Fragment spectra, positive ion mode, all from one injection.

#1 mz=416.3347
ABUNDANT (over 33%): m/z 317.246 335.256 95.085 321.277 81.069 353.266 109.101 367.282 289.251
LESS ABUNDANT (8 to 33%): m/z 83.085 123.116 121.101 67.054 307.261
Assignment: Ion formula C23H46NO5+; adduct and structure open. tR 11.1 min.
Peak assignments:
67.054 = C5H7+
81.069 = C6H9+
83.085 = C6H11+
95.085 = C7H11+
109.101 = C8H13+
121.101 = C9H13+
123.116 = C9H15+
289.251 = C20H33O+
307.261 = C20H35O2+
317.246 = C21H33O2+ (C2H13NO3 lost)
321.277 = C21H37O2+ (C2H9NO3 lost)
335.256 = C21H35O3+ (C2H11NO2 lost)
353.266 = C21H37O4+ (C2H9NO lost)
367.282 = C22H39O4+ (CH7NO lost)

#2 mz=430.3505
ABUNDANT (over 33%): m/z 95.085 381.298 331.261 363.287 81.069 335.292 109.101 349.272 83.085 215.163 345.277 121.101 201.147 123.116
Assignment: Likely formula C24H44O5 ([M+NH4]+, ion C24H48NO5+). tR 11.1 min.
Peak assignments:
81.069 = C6H9+
83.085 = C6H11+
95.085 = C7H11+
109.101 = C8H13+
121.101 = C9H13+
123.116 = C9H15+
201.147 = C11H21O3+
215.163 = C12H23O3+
331.261 = C22H35O2+ (C2H13NO3 lost)
335.292 = C22H39O2+ (C2H9NO3 lost)
345.277 = C23H37O2+ (CH11NO3 lost)
349.272 = C22H37O3+ (C2H11NO2 lost)
363.287 = C23H39O3+ (CH9NO2 lost)
381.298 = C23H41O4+ (CH7NO lost)

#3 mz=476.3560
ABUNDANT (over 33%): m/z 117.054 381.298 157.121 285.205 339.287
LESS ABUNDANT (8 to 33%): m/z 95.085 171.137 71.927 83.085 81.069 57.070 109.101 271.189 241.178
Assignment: Likely formula C25H46O7 ([M+NH4]+, ion C25H50NO7+). tR 11.1 min.
Peak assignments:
57.070 = C4H9+
81.069 = C6H9+
83.085 = C6H11+
95.085 = C7H11+
109.101 = C8H13+
117.054 = C5H9O3+
157.121 = C9H17O2+
171.137 = C10H19O2+
241.178 = C14H25O3+
271.189 = C15H27O4+
285.205 = C16H29O4+
339.287 = C21H39O3+
381.298 = C23H41O4+ (C2H9NO3 lost)

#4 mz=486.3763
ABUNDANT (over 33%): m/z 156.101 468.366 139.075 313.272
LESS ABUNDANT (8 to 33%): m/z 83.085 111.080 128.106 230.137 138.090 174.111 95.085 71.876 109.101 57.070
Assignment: Likely formula C27H51NO6 ([M+H]+, ion C27H52NO6+). tR 11.2 min.
Peak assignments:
57.070 = C4H9+
83.085 = C6H11+
95.085 = C7H11+
109.101 = C8H13+
111.080 = C7H11O+
128.106 = C7H14NO+
138.090 = C8H12NO+
139.075 = C8H11O2+
156.101 = C8H14NO2+
174.111 = C8H16NO3+
230.137 = C11H20NO4+
313.272 = C19H37O3+
468.366 = C27H50NO5+ (H2O lost)

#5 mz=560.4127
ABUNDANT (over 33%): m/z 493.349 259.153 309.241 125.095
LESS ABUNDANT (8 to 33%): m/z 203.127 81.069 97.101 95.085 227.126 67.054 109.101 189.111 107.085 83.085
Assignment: Likely formula C30H54O8 ([M+NH4]+, ion C30H58NO8+). tR 11.2 min.
Peak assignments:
67.054 = C5H7+
81.069 = C6H9+
83.085 = C6H11+
95.085 = C7H11+
97.101 = C7H13+
107.085 = C8H11+
109.101 = C8H13+
125.095 = C8H13O+
189.111 = C9H17O4+
203.127 = C10H19O4+
227.126 = C12H19O4+
259.153 = C13H23O5+
309.241 = C19H33O3+
493.349 = C29H49O6+ (CH9NO2 lost)

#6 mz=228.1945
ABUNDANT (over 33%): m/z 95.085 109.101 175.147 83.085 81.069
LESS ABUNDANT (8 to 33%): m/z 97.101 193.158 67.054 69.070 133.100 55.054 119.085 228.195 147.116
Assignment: Ion formula C13H26NO2+; adduct and structure open. tR 11.2 min.
Peak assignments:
55.054 = C4H7+
67.054 = C5H7+
69.070 = C5H9+
81.069 = C6H9+
83.085 = C6H11+
95.085 = C7H11+
97.101 = C7H13+
109.101 = C8H13+
119.085 = C9H11+
133.100 = C10H13+ (C3H13NO2 lost)
147.116 = C11H15+ (C2H11NO2 lost)
175.147 = C13H19+ (2 H2O + NH3 lost)
193.158 = C13H21O+ (H2O + NH3 lost)
228.195 = C13H26NO2+ precursor

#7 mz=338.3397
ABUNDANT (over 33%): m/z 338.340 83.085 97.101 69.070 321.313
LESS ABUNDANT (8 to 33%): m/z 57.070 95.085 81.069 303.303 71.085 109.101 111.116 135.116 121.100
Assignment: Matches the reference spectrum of FA 22:1 amide: C22H43NO, ion [M+H]+. Double-bond position and branching are not determined. tR 11.2 min.
Peak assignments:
57.070 = C4H9+
69.070 = C5H9+
71.085 = C5H11+
81.069 = C6H9+
83.085 = C6H11+
95.085 = C7H11+
97.101 = C7H13+
109.101 = C8H13+
111.116 = C8H15+
121.100 = C9H13+
135.116 = C10H15+
303.303 = C22H39+ (H2O + NH3 lost)
321.313 = C22H41O+ (NH3 lost)
338.340 = C22H44NO+ precursor

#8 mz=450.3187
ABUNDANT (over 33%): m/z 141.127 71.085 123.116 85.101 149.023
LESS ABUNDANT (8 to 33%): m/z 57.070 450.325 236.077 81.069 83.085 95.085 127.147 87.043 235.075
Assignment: Ion formula C26H44NO5+; adduct and structure open. tR 11.2 min.
Peak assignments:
57.070 = C4H9+
71.085 = C5H11+
81.069 = C6H9+
83.085 = C6H11+
85.101 = C6H13+
87.043 = C4H7O2+
95.085 = C7H11+
123.116 = C9H15+
127.147 = C9H19+
141.127 = C9H17O+
149.023 = C8H5O3+

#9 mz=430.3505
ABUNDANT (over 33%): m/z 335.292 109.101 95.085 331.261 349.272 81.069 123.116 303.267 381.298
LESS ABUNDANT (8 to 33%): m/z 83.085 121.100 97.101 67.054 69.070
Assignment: Likely formula C24H44O5 ([M+NH4]+, ion C24H48NO5+). tR 11.2 min.
Peak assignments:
67.054 = C5H7+
69.070 = C5H9+
81.069 = C6H9+
83.085 = C6H11+
95.085 = C7H11+
97.101 = C7H13+
109.101 = C8H13+
121.100 = C9H13+
123.116 = C9H15+
303.267 = C21H35O+
331.261 = C22H35O2+ (C2H13NO3 lost)
335.292 = C22H39O2+ (C2H9NO3 lost)
349.272 = C22H37O3+ (C2H11NO2 lost)
381.298 = C23H41O4+ (CH7NO lost)

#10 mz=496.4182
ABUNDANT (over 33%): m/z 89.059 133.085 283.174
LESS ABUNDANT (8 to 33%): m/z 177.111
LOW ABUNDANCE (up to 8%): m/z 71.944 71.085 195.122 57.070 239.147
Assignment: Likely formula C26H54O7 ([M+NH4]+, ion C26H58NO7+). tR 11.2 min.
Ranked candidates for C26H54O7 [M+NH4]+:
30% 3,6,9,12,15,18-Hexaoxadotriacontan-1-ol, CCCCCCCCCCCCCCOCCOCCOCCOCCOCCOCCO
7% CCCCCCCCCCCCC(C)OCCOCCOCCOCCOCCOCCO (in silico)
63% something else
Peak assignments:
71.085 = C5H11+
283.174 = C12H27O7+

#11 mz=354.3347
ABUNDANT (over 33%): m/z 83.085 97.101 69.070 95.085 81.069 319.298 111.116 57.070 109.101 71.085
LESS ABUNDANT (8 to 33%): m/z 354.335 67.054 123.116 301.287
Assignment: Level 3: related to FA 22:1 amide, with +O (+15.9949 Da). So [M+H]+ of C22H43NO2. Suggests an extra oxygen (hydroxylated or oxidized form). Treat the relationship as a lead only. tR 11.2 min.
Peak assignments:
57.070 = C4H9+
67.054 = C5H7+
69.070 = C5H9+
71.085 = C5H11+
81.069 = C6H9+
83.085 = C6H11+
95.085 = C7H11+
97.101 = C7H13+
109.101 = C8H13+
111.116 = C8H15+
123.116 = C9H15+
319.298 = C22H39O+ (H2O + NH3 lost)
354.335 = C22H44NO2+ precursor

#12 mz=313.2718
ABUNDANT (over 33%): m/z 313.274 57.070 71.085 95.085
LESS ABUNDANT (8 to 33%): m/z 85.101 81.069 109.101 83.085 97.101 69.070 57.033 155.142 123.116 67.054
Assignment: Ion formula C19H37O3+; adduct and structure open. Possibly formed in the source. tR 11.2 min.
Peak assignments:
57.033 = C3H5O+
57.070 = C4H9+
67.054 = C5H7+
69.070 = C5H9+
71.085 = C5H11+
81.069 = C6H9+
83.085 = C6H11+
85.101 = C6H13+
95.085 = C7H11+
97.101 = C7H13+
109.101 = C8H13+
123.116 = C9H15+
155.142 = C10H19O+
313.274 = C19H37O3+ precursor

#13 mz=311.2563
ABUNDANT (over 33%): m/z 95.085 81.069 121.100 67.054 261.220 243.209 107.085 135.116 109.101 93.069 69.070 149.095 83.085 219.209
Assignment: Ion formula C19H35O3+; adduct and structure open. Class: Fatty Acyls. tR 11.2 min.
Peak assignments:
67.054 = C5H7+
69.070 = C5H9+
81.069 = C6H9+
83.085 = C6H11+
93.069 = C7H9+
95.085 = C7H11+
107.085 = C8H11+
109.101 = C8H13+
121.100 = C9H13+
135.116 = C10H15+
149.095 = C10H13O+
219.209 = C16H27+ (C3H8O3 lost)
243.209 = C18H27+ (CH8O3 lost)
261.220 = C18H29O+ (CH6O2 lost)

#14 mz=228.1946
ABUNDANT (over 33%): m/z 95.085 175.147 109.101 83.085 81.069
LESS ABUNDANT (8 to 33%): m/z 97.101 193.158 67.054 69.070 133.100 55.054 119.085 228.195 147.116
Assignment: Ion formula C13H26NO2+; adduct and structure open. tR 11.3 min.
Peak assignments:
55.054 = C4H7+
67.054 = C5H7+
69.070 = C5H9+
81.069 = C6H9+
83.085 = C6H11+
95.085 = C7H11+
97.101 = C7H13+
109.101 = C8H13+
119.085 = C9H11+
133.100 = C10H13+ (C3H13NO2 lost)
147.116 = C11H15+ (C2H11NO2 lost)
175.147 = C13H19+ (2 H2O + NH3 lost)
193.158 = C13H21O+ (H2O + NH3 lost)
228.195 = C13H26NO2+ precursor

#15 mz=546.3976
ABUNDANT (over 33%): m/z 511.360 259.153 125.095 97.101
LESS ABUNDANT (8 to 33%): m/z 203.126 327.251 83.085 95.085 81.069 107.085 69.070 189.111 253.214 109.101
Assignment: Likely formula C29H52O8 ([M+NH4]+, ion C29H56NO8+). tR 11.3 min.
Peak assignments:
69.070 = C5H9+
81.069 = C6H9+
83.085 = C6H11+
95.085 = C7H11+
97.101 = C7H13+
107.085 = C8H11+
109.101 = C8H13+
125.095 = C8H13O+
189.111 = C9H17O4+
203.126 = C10H19O4+
253.214 = C16H29O2+
259.153 = C13H23O5+
327.251 = C19H35O4+
511.360 = C29H51O7+ (H2O + NH3 lost)

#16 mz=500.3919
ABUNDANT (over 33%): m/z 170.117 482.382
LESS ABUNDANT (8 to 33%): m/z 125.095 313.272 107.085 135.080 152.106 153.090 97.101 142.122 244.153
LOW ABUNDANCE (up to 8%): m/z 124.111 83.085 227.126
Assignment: Likely formula C28H53NO6 ([M+H]+, ion C28H54NO6+). tR 11.3 min.
Peak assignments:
83.085 = C6H11+
97.101 = C7H13+
107.085 = C8H11+
124.111 = C8H14N+
125.095 = C8H13O+
135.080 = C9H11O+
142.122 = C8H16NO+
152.106 = C9H14NO+
153.090 = C9H13O2+
170.117 = C9H16NO2+
227.126 = C12H19O4+
244.153 = C12H22NO4+
313.272 = C19H37O3+
482.382 = C28H52NO5+ (H2O lost)

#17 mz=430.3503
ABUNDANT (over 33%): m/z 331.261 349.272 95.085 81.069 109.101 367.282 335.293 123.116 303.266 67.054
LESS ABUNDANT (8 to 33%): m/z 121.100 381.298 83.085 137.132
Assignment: Likely formula C24H44O5 ([M+NH4]+, ion C24H48NO5+). tR 11.3 min.
Peak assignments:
67.054 = C5H7+
81.069 = C6H9+
83.085 = C6H11+
95.085 = C7H11+
109.101 = C8H13+
121.100 = C9H13+
123.116 = C9H15+
137.132 = C10H17+
303.266 = C21H35O+
331.261 = C22H35O2+ (C2H13NO3 lost)
335.293 = C22H39O2+ (C2H9NO3 lost)
349.272 = C22H37O3+ (C2H11NO2 lost)
367.282 = C22H39O4+ (C2H9NO lost)
381.298 = C23H41O4+ (CH7NO lost)

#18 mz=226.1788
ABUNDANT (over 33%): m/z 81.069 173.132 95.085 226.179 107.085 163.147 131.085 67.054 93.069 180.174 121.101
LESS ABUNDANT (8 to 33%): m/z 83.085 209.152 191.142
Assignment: Level 3: related to the [M+H-H2O]+ ion of Brassylic acid, O=C(O)CCCCCCCCCCCC(=O)O, with +HN -O (-0.9840 Da). Ion formula C13H24NO2+. Most simply O replaced by NH (such as acid to amide), position undetermined. The link is tentative. tR 11.3 min.
Peak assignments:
81.069 = C6H9+
83.085 = C6H11+
93.069 = C7H9+
95.085 = C7H11+
107.085 = C8H11+
121.101 = C9H13+
131.085 = C10H11+ (C3H13NO2 lost)
163.147 = C12H19+ (CH5NO2 lost)
173.132 = C13H17+ (2 H2O + NH3 lost)
180.174 = C12H22N+ (CH2O2 lost)
191.142 = C13H19O+ (H2O + NH3 lost)
209.152 = C13H21O2+ (NH3 lost)
226.179 = C13H24NO2+ precursor

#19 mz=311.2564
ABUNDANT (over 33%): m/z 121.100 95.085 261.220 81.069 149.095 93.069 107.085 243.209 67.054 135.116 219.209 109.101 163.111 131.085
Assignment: Ion formula C19H35O3+; adduct and structure open. Possibly formed in the source. tR 11.3 min.
Peak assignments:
67.054 = C5H7+
81.069 = C6H9+
93.069 = C7H9+
95.085 = C7H11+
107.085 = C8H11+
109.101 = C8H13+
121.100 = C9H13+
131.085 = C10H11+
135.116 = C10H15+
149.095 = C10H13O+
163.111 = C11H15O+
219.209 = C16H27+ (C3H8O3 lost)
243.209 = C18H27+ (CH8O3 lost)
261.220 = C18H29O+ (CH6O2 lost)

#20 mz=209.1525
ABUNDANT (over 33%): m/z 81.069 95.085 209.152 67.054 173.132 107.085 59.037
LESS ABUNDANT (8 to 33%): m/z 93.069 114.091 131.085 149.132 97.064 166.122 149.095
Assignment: Ion formula C13H21O2+; adduct and structure open. tR 11.3 min.
Peak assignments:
67.054 = C5H7+
81.069 = C6H9+
93.069 = C7H9+
95.085 = C7H11+
97.064 = C6H9O+
107.085 = C8H11+
131.085 = C10H11+ (C3H10O2 lost)
149.095 = C10H13O+ (C3H8O lost)
149.132 = C11H17+ (C2H4O2 lost)
173.132 = C13H17+ (2 H2O lost)
209.152 = C13H21O2+ precursor

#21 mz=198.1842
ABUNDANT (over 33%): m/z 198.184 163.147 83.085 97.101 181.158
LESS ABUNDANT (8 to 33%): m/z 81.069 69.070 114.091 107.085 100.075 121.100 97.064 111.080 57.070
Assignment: Ion formula C12H24NO+; adduct and structure open. Possibly formed in the source. tR 11.3 min.
Peak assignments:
57.070 = C4H9+
69.070 = C5H9+
81.069 = C6H9+
83.085 = C6H11+
97.064 = C6H9O+
97.101 = C7H13+
100.075 = C5H10NO+ (C7H14 lost)
107.085 = C8H11+ (C4H13NO lost)
111.080 = C7H11O+ (C5H13N lost)
114.091 = C6H12NO+ (C6H12 lost)
121.100 = C9H13+ (C3H11NO lost)
163.147 = C12H19+ (H2O + NH3 lost)
181.158 = C12H21O+ (NH3 lost)
198.184 = C12H24NO+ precursor

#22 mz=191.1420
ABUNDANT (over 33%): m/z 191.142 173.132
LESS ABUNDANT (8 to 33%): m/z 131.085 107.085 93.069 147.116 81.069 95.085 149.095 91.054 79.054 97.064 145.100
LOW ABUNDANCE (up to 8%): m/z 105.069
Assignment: Ion formula C13H19O+; adduct and structure open. tR 11.3 min.
Peak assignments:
79.054 = C6H7+
81.069 = C6H9+
91.054 = C7H7+
93.069 = C7H9+ (C6H10O lost)
95.085 = C7H11+ (C6H8O lost)
97.064 = C6H9O+ (C7H10 lost)
105.069 = C8H9+ (C5H10O lost)
107.085 = C8H11+ (C5H8O lost)
131.085 = C10H11+ (C3H8O lost)
145.100 = C11H13+ (C2H6O lost)
147.116 = C11H15+ (C2H4O lost)
149.095 = C10H13O+ (C3H6 lost)
173.132 = C13H17+ (H2O lost)
191.142 = C13H19O+ precursor

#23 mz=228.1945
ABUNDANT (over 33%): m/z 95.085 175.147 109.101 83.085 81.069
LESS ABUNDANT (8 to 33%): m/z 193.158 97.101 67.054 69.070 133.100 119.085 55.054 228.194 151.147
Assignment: Ion formula C13H26NO2+; adduct and structure open. tR 11.4 min.
Peak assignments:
55.054 = C4H7+
67.054 = C5H7+
69.070 = C5H9+
81.069 = C6H9+
83.085 = C6H11+
95.085 = C7H11+
97.101 = C7H13+
109.101 = C8H13+
119.085 = C9H11+
133.100 = C10H13+ (C3H13NO2 lost)
151.147 = C11H19+ (C2H7NO2 lost)
175.147 = C13H19+ (2 H2O + NH3 lost)
193.158 = C13H21O+ (H2O + NH3 lost)
228.194 = C13H26NO2+ precursor

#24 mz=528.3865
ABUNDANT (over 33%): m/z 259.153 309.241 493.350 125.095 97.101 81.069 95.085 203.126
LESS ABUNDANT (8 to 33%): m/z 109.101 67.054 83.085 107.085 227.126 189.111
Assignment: Likely formula C29H50O7 ([M+NH4]+, ion C29H54NO7+). tR 11.4 min.
Ranked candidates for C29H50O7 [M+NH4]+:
10% CCCC=CCC=CCCCCCCCC(=O)OC(CO)COC(=O)CCCCCCCC(=O)OC (in silico)
3% CCCC=CCC=CCCCCCCCC(=O)OCC(CO)OC(=O)CCCCCCCC(=O)OC (in silico)
87% something else
Peak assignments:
67.054 = C5H7+
81.069 = C6H9+
83.085 = C6H11+
95.085 = C7H11+
97.101 = C7H13+
107.085 = C8H11+
109.101 = C8H13+
125.095 = C8H13O+
189.111 = C9H17O4+
203.126 = C10H19O4+
227.126 = C12H19O4+
259.153 = C13H23O5+
309.241 = C19H33O3+
493.350 = C29H49O6+ (H2O + NH3 lost)

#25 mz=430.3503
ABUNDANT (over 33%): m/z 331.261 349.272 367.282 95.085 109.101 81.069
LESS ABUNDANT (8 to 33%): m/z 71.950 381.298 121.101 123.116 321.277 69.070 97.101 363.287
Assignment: Likely formula C24H44O5 ([M+NH4]+, ion C24H48NO5+). tR 11.4 min.
Ranked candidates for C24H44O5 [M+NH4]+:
17% CCCCCCCCCCCCCCCCC1(OC)C=CC(CC(=O)OC)OO1
83% something else
Peak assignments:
69.070 = C5H9+
81.069 = C6H9+
95.085 = C7H11+
97.101 = C7H13+
109.101 = C8H13+
121.101 = C9H13+
123.116 = C9H15+
321.277 = C21H37O2+
331.261 = C22H35O2+ (C2H13NO3 lost)
349.272 = C22H37O3+ (C2H11NO2 lost)
363.287 = C23H39O3+ (CH9NO2 lost)
367.282 = C22H39O4+ (C2H9NO lost)
381.298 = C23H41O4+ (CH7NO lost)

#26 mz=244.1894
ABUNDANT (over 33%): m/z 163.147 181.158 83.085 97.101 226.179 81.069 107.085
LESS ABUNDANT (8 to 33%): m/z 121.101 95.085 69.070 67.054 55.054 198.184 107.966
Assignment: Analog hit: Brassylic acid | O=C(O)CCCCCCCCCCCC(=O)O | [M+H]+ | delta -0.9840 | +HN -O. Ion C13H26NO3+, neutral C13H25NO3. Suggests O replaced by NH (such as acid to amide). Treat the relationship as a lead only. tR 11.4 min.
Peak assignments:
55.054 = C4H7+
67.054 = C5H7+
69.070 = C5H9+
81.069 = C6H9+
83.085 = C6H11+
95.085 = C7H11+
97.101 = C7H13+
107.085 = C8H11+
121.101 = C9H13+
163.147 = C12H19+ (CH7NO3 lost)
181.158 = C12H21O+ (CH5NO2 lost)
198.184 = C12H24NO+ (CH2O2 lost)
226.179 = C13H24NO2+ (H2O lost)

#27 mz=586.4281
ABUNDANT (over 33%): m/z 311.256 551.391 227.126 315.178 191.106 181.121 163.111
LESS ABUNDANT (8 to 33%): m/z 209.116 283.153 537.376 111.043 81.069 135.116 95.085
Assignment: Likely formula C32H56O8 ([M+NH4]+, ion C32H60NO8+). tR 11.4 min.
Peak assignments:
81.069 = C6H9+
95.085 = C7H11+
111.043 = C6H7O2+
135.116 = C10H15+
163.111 = C11H15O+
181.121 = C11H17O2+
191.106 = C12H15O2+
209.116 = C12H17O3+
227.126 = C12H19O4+
283.153 = C15H23O5+
311.256 = C19H35O3+
315.178 = C16H27O6+
537.376 = C31H53O7+ (CH7NO lost)
551.391 = C32H55O7+ (H2O + NH3 lost)

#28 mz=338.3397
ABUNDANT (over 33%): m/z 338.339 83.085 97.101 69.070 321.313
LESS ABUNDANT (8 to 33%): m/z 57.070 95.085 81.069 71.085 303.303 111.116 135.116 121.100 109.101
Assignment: Ion formula C22H44NO+; adduct and structure open. tR 11.4 min.
Peak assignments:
57.070 = C4H9+
69.070 = C5H9+
71.085 = C5H11+
81.069 = C6H9+
83.085 = C6H11+
95.085 = C7H11+
97.101 = C7H13+
109.101 = C8H13+
111.116 = C8H15+
121.100 = C9H13+
135.116 = C10H15+
303.303 = C22H39+ (H2O + NH3 lost)
321.313 = C22H41O+ (NH3 lost)
338.339 = C22H44NO+ precursor

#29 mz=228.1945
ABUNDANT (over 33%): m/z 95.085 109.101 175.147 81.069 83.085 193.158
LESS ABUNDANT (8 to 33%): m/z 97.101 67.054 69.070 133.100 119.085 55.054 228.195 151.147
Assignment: Ion formula C13H26NO2+; adduct and structure open. Class: Fatty Acyls. tR 11.5 min.
Peak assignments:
55.054 = C4H7+
67.054 = C5H7+
69.070 = C5H9+
81.069 = C6H9+
83.085 = C6H11+
95.085 = C7H11+
97.101 = C7H13+
109.101 = C8H13+
119.085 = C9H11+
133.100 = C10H13+ (C3H13NO2 lost)
151.147 = C11H19+ (C2H7NO2 lost)
175.147 = C13H19+ (2 H2O + NH3 lost)
193.158 = C13H21O+ (H2O + NH3 lost)
228.195 = C13H26NO2+ precursor

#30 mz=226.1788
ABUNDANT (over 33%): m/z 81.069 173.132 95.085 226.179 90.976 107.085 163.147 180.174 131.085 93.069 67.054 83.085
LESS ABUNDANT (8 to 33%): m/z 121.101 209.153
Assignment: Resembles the [M+H-H2O]+ spectrum of Brassylic acid (O=C(O)CCCCCCCCCCCC(=O)O, m/z 227.1642); the precursor differs by +HN -O. That gives C13H24NO2+. Likely change: O replaced by NH (such as acid to amide). The formula is firmer than the structure. tR 11.5 min.
Peak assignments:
81.069 = C6H9+
83.085 = C6H11+
93.069 = C7H9+
95.085 = C7H11+
107.085 = C8H11+
121.101 = C9H13+
131.085 = C10H11+ (C3H13NO2 lost)
163.147 = C12H19+ (CH5NO2 lost)
173.132 = C13H17+ (2 H2O + NH3 lost)
180.174 = C12H22N+ (CH2O2 lost)
209.153 = C13H21O2+ (NH3 lost)
226.179 = C13H24NO2+ precursor

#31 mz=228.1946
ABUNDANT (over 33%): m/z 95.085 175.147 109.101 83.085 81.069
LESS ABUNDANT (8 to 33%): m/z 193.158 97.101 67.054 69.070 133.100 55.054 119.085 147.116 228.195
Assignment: Ion formula C13H26NO2+; adduct and structure open. tR 11.6 min.
Peak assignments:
55.054 = C4H7+
67.054 = C5H7+
69.070 = C5H9+
81.069 = C6H9+
83.085 = C6H11+
95.085 = C7H11+
97.101 = C7H13+
109.101 = C8H13+
119.085 = C9H11+
133.100 = C10H13+ (C3H13NO2 lost)
147.116 = C11H15+ (C2H11NO2 lost)
175.147 = C13H19+ (2 H2O + NH3 lost)
193.158 = C13H21O+ (H2O + NH3 lost)
228.195 = C13H26NO2+ precursor

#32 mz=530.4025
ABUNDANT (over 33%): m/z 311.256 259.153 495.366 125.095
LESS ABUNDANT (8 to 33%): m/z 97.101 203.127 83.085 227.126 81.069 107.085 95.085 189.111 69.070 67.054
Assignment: Likely formula C29H52O7 ([M+NH4]+, ion C29H56NO7+). Class: Glycerolipids. tR 11.6 min.
Peak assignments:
67.054 = C5H7+
69.070 = C5H9+
81.069 = C6H9+
83.085 = C6H11+
95.085 = C7H11+
97.101 = C7H13+
107.085 = C8H11+
125.095 = C8H13O+
189.111 = C9H17O4+
203.127 = C10H19O4+
227.126 = C12H19O4+
259.153 = C13H23O5+
311.256 = C19H35O3+
495.366 = C29H51O6+ (H2O + NH3 lost)

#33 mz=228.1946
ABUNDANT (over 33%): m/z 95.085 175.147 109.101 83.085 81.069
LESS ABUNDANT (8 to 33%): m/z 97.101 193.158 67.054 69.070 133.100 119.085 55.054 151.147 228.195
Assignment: Ion formula C13H26NO2+; adduct and structure open. Class: Fatty Acyls. tR 11.6 min.
Peak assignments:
55.054 = C4H7+
67.054 = C5H7+
69.070 = C5H9+
81.069 = C6H9+
83.085 = C6H11+
95.085 = C7H11+
97.101 = C7H13+
109.101 = C8H13+
119.085 = C9H11+
133.100 = C10H13+ (C3H13NO2 lost)
151.147 = C11H19+ (C2H7NO2 lost)
175.147 = C13H19+ (2 H2O + NH3 lost)
193.158 = C13H21O+ (H2O + NH3 lost)
228.195 = C13H26NO2+ precursor

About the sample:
Source given for the study: environmental samples
Sample metadata: method: laboratory 30; extract: PPL solid-phase extraction; material: algae extract 45% in marine DOM
Project: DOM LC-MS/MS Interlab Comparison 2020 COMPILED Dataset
